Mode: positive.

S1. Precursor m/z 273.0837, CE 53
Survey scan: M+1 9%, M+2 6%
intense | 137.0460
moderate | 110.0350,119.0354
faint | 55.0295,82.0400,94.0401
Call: Composition C10H9N8O2+; not identified further. Likely class: Imidazopyrimidines. Observed at 4.5 min.
Assigned peaks: 55.0295 C2H3N2+; 82.0400 C3H4N3+; 94.0401 C4H4N3+; 110.0350 C4H4N3O+; 119.0354 C5H3N4+; 137.0460 C5H5N4O+

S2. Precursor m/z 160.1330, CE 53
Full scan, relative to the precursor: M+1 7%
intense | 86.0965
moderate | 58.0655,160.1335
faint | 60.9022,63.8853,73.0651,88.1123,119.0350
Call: Composition C8H18NO2+; not identified further. Observed at 4.5 min.
Assigned peaks: 58.0655 C3H8N+; 86.0965 C5H12N+ (loss of C3H6O2); 88.1123 C5H14N+ (loss of C3H4O2); 160.1335 precursor

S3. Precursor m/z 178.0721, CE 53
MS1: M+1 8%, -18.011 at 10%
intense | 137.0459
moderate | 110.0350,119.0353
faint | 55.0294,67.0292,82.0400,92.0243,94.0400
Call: Composition C7H8N5O+; not identified further. Likely class: Imidazopyrimidines. Observed at 4.5 min.
Assigned peaks: 55.0294 C2H3N2+; 82.0400 C3H4N3+ (loss of C4H4N2O); 94.0400 C4H4N3+ (loss of C3H4N2O); 110.0350 C4H4N3O+ (loss of C3H4N2); 119.0353 C5H3N4+ (loss of C2H5NO); 137.0459 C5H5N4O+ (loss of C2H3N)

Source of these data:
Species: Mus musculus
Acquired on: Thermo Q Exactive Orbitrap
Time: 4 h after injection
Treatment: vehicle (saline)
Material: duodenum intestinal content
Sample: chromatography: HILIC; Merck SeQuant ZIC-HILIC (150 x 2.1 mm, 5 µm); treatment group: Vehicle; sample source: Intestinal content
Data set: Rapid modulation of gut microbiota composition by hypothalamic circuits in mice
